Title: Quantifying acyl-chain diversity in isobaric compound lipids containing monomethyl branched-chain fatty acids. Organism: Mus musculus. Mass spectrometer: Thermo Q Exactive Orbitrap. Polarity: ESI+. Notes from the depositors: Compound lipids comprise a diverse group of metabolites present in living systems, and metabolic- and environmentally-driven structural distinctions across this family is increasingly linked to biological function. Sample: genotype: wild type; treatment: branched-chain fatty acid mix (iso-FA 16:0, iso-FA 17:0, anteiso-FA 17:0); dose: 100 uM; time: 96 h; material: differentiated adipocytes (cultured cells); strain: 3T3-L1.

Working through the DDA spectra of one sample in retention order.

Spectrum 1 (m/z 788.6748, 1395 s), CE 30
67.054 (0.53)[C5H7+] 69.070 (0.51)[C5H9+] 81.070 (0.86)[C6H9+] 88.112 (1.00) 92.008 (0.61) 95.085 (0.81)[C7H11+] 121.101 (0.73)[C9H13+] 517.423 (0.74)[C33H57O4+] 519.436 (0.52) 547.470 (0.86)[C35H63O4+]
Annotation?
The ion is C49H90NO6+. Likely class: Glycerolipids.

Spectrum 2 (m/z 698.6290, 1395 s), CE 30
57.070 (0.61)[C4H9+] 71.085 (0.56)[C5H11+] 81.070 (0.40)[C6H9+] 85.101 (0.33)[C6H13+] 95.085 (0.59)[C7H11+] 109.101 (0.37)[C8H13+] 411.346 (0.53)[C25H47O4+] 425.360 (1.00) 439.377 (0.32)[C27H51O4+] 453.392 (0.27)[C28H53O4+]
What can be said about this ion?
triacylglycerol; TG 39:0; C42H80O6; [M+NH4]+.

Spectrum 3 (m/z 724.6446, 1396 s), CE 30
57.070 (0.80)[C4H9+] 71.085 (0.59)[C5H11+] 81.070 (0.63)[C6H9+] 83.085 (0.44)[C6H11+] 95.085 (1.00)[C7H11+] 109.101 (0.43)[C8H13+] 425.360 (0.38)[C26H49O4+] 451.376 (0.99)[C28H51O4+] 453.393 (0.53)[C28H53O4+] 563.500 (0.41)
Identity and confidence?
Lipid: TG 41:1 (C44H82O6, [M+NH4]+).

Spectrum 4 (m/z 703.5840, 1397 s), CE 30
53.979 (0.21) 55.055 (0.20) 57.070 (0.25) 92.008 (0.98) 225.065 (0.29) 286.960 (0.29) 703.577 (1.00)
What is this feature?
No annotation.

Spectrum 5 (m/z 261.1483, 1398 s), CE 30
57.070 (0.17)[C4H9+] 71.085 (0.14)[C5H11+] 149.023 (1.00)[C8H5O3+]
Best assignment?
The ion is C16H21O3+. Likely class: Benzene and substituted derivatives.

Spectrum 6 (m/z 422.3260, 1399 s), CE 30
57.070 (0.08)[C4H9+] 64.931 (0.04) 71.085 (0.18)[C5H11+] 92.009 (0.05) 102.128 (0.06) 149.023 (1.00)[C8H5O3+] 167.033 (0.12)[C8H7O4+] 233.236 (0.06) 317.098 (0.06) 338.034 (0.05)
Best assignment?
C25H44NO4+; most likely C25H40O4 as [M+NH4]+. No structure assigned.

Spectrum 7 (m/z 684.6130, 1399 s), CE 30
57.070 (0.43)[C4H9+] 71.049 (0.46)[C4H7O+] 71.085 (0.35)[C5H11+] 85.101 (0.29)[C6H13+] 92.011 (0.48) 95.086 (0.34)[C7H11+] 109.101 (0.21)[C8H13+] 383.315 (1.00)[C23H43O4+] 411.346 (0.70)[C25H47O4+] 579.531 (0.39)
Annotation?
C41H82NO6+; most likely C41H78O6 as [M+NH4]+. No structure assigned. Likely class: Glycerolipids.

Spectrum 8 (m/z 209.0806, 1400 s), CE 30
149.023 (1.00)[C8H5O3+]
Identity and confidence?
C11H13O4+; most likely C11H12O4 as [M+H]+. No structure assigned.
Possible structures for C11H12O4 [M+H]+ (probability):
  2-propoxycarbonylbenzoic acid, CCCOC(=O)c1ccccc1C(=O)O, p=27%
  something else, p=73%

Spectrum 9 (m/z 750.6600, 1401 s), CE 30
57.070 (0.47)[C4H9+] 81.070 (0.67)[C6H9+] 83.085 (0.53)[C6H11+] 95.085 (0.91)[C7H11+] 109.101 (0.50)[C8H13+] 121.101 (0.53)[C9H13+] 135.116 (0.51)[C10H15+] 479.407 (0.65)[C30H55O4+] 491.409 (0.56)[C31H55O4+] 535.471 (1.00)[C34H63O4+]
Best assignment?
The ion is C46H88NO6+.

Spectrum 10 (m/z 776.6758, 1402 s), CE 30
67.054 (0.40)[C5H7+] 69.070 (0.58)[C5H9+] 81.070 (0.82)[C6H9+] 83.085 (0.63)[C6H11+] 95.085 (1.00)[C7H11+] 109.101 (0.38)[C8H13+] 121.101 (0.72)[C9H13+] 135.117 (0.52)[C10H15+] 491.406 (0.42) 505.424 (0.73)[C32H57O4+]
What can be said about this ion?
Lipid: TG 45:3 (C48H86O6, [M+NH4]+).

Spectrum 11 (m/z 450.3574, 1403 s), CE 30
60.081 (1.00)[C3H10N+] 92.011 (0.04) 149.023 (0.09)[C8H5O3+]
What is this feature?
The ion is C27H48NO4+.

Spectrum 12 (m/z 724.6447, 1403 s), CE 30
57.070 (0.99)[C4H9+] 71.085 (0.89)[C5H11+] 81.070 (0.67)[C6H9+] 85.101 (0.75)[C6H13+] 92.010 (0.60) 95.085 (1.00)[C7H11+] 109.101 (0.59)[C8H13+] 425.360 (0.69)[C26H49O4+] 451.380 (0.86) 465.397 (0.69)
What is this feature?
Lipid: TG 41:1 (C44H82O6, [M+NH4]+).

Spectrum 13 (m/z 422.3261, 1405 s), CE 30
50.898 (0.05) 57.070 (0.12)[C4H9+] 61.909 (0.05) 71.085 (0.14)[C5H11+] 90.027 (0.06) 149.023 (1.00)[C8H5O3+] 162.958 (0.06) 167.034 (0.10)[C8H7O4+] 273.174 (0.06) 305.984 (0.07)
What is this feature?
C25H44NO4+; most likely C25H40O4 as [M+NH4]+. No structure assigned.

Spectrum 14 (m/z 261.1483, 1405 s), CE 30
57.070 (0.16)[C4H9+] 71.085 (0.16)[C5H11+] 121.028 (0.04) 149.023 (1.00)[C8H5O3+]
Best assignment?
The ion is C16H21O3+. Likely class: Benzene and substituted derivatives.

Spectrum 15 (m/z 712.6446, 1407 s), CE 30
57.070 (0.84)[C4H9+] 71.085 (0.59)[C5H11+] 81.070 (0.65)[C6H9+] 95.085 (0.79)[C7H11+] 123.117 (0.36)[C9H15+] 425.359 (0.55) 439.375 (1.00) 453.390 (0.48) 467.408 (0.59)[C29H55O4+] 523.470 (0.38)[C33H63O4+]
What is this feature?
Lipid: TG 40:0 (C43H82O6, [M+NH4]+).

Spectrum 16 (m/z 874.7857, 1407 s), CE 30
85.101 (0.07)[C6H13+] 102.128 (1.00)
What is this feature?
The ion is C55H104NO6+.

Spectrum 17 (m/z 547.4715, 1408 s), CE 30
67.054 (0.62)[C5H7+] 69.070 (0.81)[C5H9+] 81.070 (0.84)[C6H9+] 83.086 (0.88)[C6H11+] 92.008 (0.54) 95.085 (1.00)[C7H11+] 97.101 (0.46)[C7H13+] 109.101 (0.41)[C8H13+] 121.101 (0.64)[C9H13+] 547.471 (0.84)[C35H63O4+ precursor]
Which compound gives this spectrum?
The ion is C35H63O4+.

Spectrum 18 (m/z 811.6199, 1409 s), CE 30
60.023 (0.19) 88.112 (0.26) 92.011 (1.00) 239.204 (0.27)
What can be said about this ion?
Best ion formula, uncertain: C49H88KO6+.

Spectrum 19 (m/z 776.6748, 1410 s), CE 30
69.070 (0.33)[C5H9+] 71.085 (0.35)[C5H11+] 81.070 (0.49)[C6H9+] 83.085 (0.42)[C6H11+] 92.010 (1.00) 95.085 (0.72)[C7H11+] 97.101 (0.43)[C7H13+] 121.101 (0.31)[C9H13+] 135.117 (0.45)[C10H15+] 581.153 (0.31)
What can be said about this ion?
Best ion formula, uncertain: C48H90NO6+.

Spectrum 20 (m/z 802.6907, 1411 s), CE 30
67.054 (0.52)[C5H7+] 69.070 (0.61)[C5H9+] 81.070 (0.88)[C6H9+] 83.085 (0.49)[C6H11+] 92.008 (0.50) 92.014 (0.50) 95.085 (1.00)[C7H11+] 97.101 (0.48)[C7H13+] 109.101 (0.45)[C8H13+] 533.453 (0.65)
Identity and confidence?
The ion is C50H92NO6+.

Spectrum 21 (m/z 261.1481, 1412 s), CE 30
57.070 (0.17)[C4H9+] 71.085 (0.17)[C5H11+] 121.028 (0.04)[C7H5O2+] 149.023 (1.00)[C8H5O3+]
What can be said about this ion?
The ion is C16H21O3+.

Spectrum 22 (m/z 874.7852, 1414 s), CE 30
85.101 (0.07)[C6H13+] 92.008 (0.04) 92.013 (0.04) 102.128 (1.00)
Best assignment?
The ion is C55H104NO6+.

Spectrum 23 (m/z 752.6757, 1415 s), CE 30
57.070 (0.42)[C4H9+] 67.054 (0.37)[C5H7+] 69.070 (0.50)[C5H9+] 81.070 (0.92)[C6H9+] 83.085 (0.53)[C6H11+] 95.085 (1.00)[C7H11+] 109.101 (0.56)[C8H13+] 465.393 (0.63)[C29H53O4+] 479.407 (0.47)[C30H55O4+] 481.422 (0.93)
Best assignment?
The ion is C46H90NO6+.

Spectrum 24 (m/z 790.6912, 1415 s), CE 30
67.054 (0.24)[C5H7+] 69.070 (0.30)[C5H9+] 81.070 (0.39)[C6H9+] 83.085 (0.35)[C6H11+] 95.085 (0.35)[C7H11+] 109.101 (0.22)[C8H13+] 121.101 (0.36)[C9H13+] 135.117 (0.28)[C10H15+] 519.440 (1.00)[C33H59O4+] 547.472 (0.57)[C35H63O4+]
Which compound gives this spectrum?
[M+NH4]+ of TG 46:3, C49H88O6 (rule-based lipid annotation). Sum composition; the individual chains are not resolved.

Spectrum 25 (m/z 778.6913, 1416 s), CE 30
67.054 (0.19)[C5H7+] 69.070 (0.21)[C5H9+] 81.070 (0.32)[C6H9+] 83.085 (0.30)[C6H11+] 95.085 (0.39)[C7H11+] 97.101 (0.25)[C7H13+] 109.101 (0.23)[C8H13+] 121.101 (0.18)[C9H13+] 507.438 (1.00) 547.473 (0.41)[C35H63O4+]
Annotation?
Level 3: TG 45:2 | C48H88O6 | [M+NH4]+.

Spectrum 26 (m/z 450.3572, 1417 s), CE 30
60.081 (1.00)[C3H10N+] 92.012 (0.04) 149.023 (0.12)[C8H5O3+]
Annotation?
The ion is C27H48NO4+.

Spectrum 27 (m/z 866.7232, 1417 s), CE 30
81.070 (0.73)[C6H9+] 83.085 (0.64)[C6H11+] 92.006 (0.58) 92.012 (0.76) 93.070 (0.45)[C7H9+] 95.086 (0.99)[C7H11+] 97.101 (0.50)[C7H13+] 135.117 (0.45)[C10H15+] 311.257 (0.45)[C19H35O3+] 547.471 (1.00)[C35H63O4+]
Which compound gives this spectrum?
The ion is C55H96NO6+.

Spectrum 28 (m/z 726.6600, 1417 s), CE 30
57.070 (0.47)[C4H9+] 71.085 (0.81)[C5H11+] 81.070 (0.66)[C6H9+] 92.010 (0.96) 95.085 (0.91)[C7H11+] 109.101 (0.42)[C8H13+] 439.374 (0.68) 453.391 (1.00)[C28H53O4+] 467.406 (0.59) 481.422 (0.46)
Identity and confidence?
[M+NH4]+ of TG 41:0, C44H84O6 (rule-based lipid annotation). Sum composition; the individual chains are not resolved.

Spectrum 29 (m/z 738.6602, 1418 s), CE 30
57.070 (0.87)[C4H9+] 71.086 (0.45)[C5H11+] 81.070 (0.47)[C6H9+] 83.085 (0.42)[C6H11+] 95.085 (0.63)[C7H11+] 109.101 (0.47)[C8H13+] 127.112 (0.35)[C8H15O+] 439.376 (0.57)[C27H51O4+] 465.393 (1.00)[C29H53O4+] 577.517 (0.41)[C37H69O4+]
Identity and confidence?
triacylglycerol; TG 42:1; C45H84O6; [M+NH4]+.

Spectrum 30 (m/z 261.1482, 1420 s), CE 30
57.070 (0.19)[C4H9+] 71.085 (0.15)[C5H11+] 121.028 (0.04) 149.023 (1.00)[C8H5O3+]
Identity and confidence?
The ion is C16H21O3+. Likely class: Benzene and substituted derivatives.

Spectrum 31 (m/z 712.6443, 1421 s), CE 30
57.070 (0.57)[C4H9+] 71.085 (0.27)[C5H11+] 81.070 (0.15)[C6H9+] 83.085 (0.14)[C6H11+] 85.101 (0.14)[C6H13+] 95.085 (0.25)[C7H11+] 109.101 (0.18)[C8H13+] 127.112 (0.25)[C8H15O+] 439.378 (1.00)[C27H51O4+] 551.503 (0.47)[C35H67O4+]
Annotation?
Level 3: TG 40:0 | C43H82O6 | [M+NH4]+. Only the total of carbons and double bonds is known.

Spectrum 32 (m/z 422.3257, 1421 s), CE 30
57.070 (0.12)[C4H9+] 71.085 (0.16)[C5H11+] 102.920 (0.05) 117.058 (0.05) 134.865 (0.05) 149.023 (1.00)[C8H5O3+] 167.034 (0.15)[C8H7O4+] 299.779 (0.05) 327.899 (0.05) 348.994 (0.05)
Annotation?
C25H44NO4+; most likely C25H40O4 as [M+NH4]+. No structure assigned.

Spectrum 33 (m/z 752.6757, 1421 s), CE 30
57.070 (0.40)[C4H9+] 71.085 (0.36)[C5H11+] 81.070 (0.61)[C6H9+] 83.085 (0.41)[C6H11+] 95.085 (1.00)[C7H11+] 97.101 (0.32)[C7H13+] 109.101 (0.46)[C8H13+] 479.407 (0.67) 481.423 (0.83)[C30H57O4+] 549.488 (0.43)[C35H65O4+]
What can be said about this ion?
triacylglycerol; TG 43:1; C46H86O6; [M+NH4]+. Sum composition; the individual chains are not resolved.

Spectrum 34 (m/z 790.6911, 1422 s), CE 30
69.070 (0.64)[C5H9+] 81.070 (0.90)[C6H9+] 83.085 (0.65)[C6H11+] 95.085 (0.91)[C7H11+] 109.101 (0.52)[C8H13+] 121.101 (0.64)[C9H13+] 135.117 (0.52)[C10H15+] 519.440 (1.00)[C33H59O4+] 521.456 (0.52)[C33H61O4+] 547.472 (0.80)[C35H63O4+]
Annotation?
Lipid: TG 46:3 (C49H88O6, [M+NH4]+). Only the total of carbons and double bonds is known.

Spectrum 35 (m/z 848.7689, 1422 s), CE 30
69.070 (0.04)[C5H9+] 71.085 (0.08)[C5H11+] 74.096 (0.04) 81.070 (0.04)[C6H9+] 88.112 (1.00) 92.007 (0.08) 92.013 (0.07) 95.085 (0.05)[C7H11+] 102.128 (0.46) 272.831 (0.04)
What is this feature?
The ion is C53H102NO6+.

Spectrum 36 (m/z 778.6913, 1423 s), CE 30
69.070 (0.33)[C5H9+] 81.070 (0.44)[C6H9+] 83.085 (0.34)[C6H11+] 95.085 (0.50)[C7H11+] 97.101 (0.26)[C7H13+] 109.101 (0.33)[C8H13+] 121.101 (0.25)[C9H13+] 135.116 (0.26)[C10H15+] 507.440 (1.00)[C32H59O4+] 535.474 (0.35)
Annotation?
[M+NH4]+ of TG 45:2, C48H88O6 (rule-based lipid annotation).

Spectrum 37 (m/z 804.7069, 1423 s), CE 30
67.054 (0.21)[C5H7+] 69.070 (0.27)[C5H9+] 81.070 (0.33)[C6H9+] 83.085 (0.28)[C6H11+] 95.085 (0.29)[C7H11+] 97.101 (0.21)[C7H13+] 121.101 (0.27)[C9H13+] 135.117 (0.24)[C10H15+] 533.455 (1.00)[C34H61O4+] 547.472 (0.42)[C35H63O4+]
Best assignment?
[M+NH4]+ of TG 47:3, C50H90O6 (rule-based lipid annotation).

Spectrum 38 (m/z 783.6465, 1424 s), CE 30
69.070 (0.15)[C5H9+] 74.096 (0.13) 81.070 (0.17)[C6H9+] 92.010 (0.27) 95.086 (0.17)[C7H11+] 97.101 (0.14)[C7H13+] 121.101 (0.12)[C9H13+] 507.436 (0.18)[C30H60NaO4+] 529.423 (0.32) 783.647 (1.00)[C48H88NaO6+ precursor]
What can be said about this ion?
Best ion formula, uncertain: C48H88NaO6+.
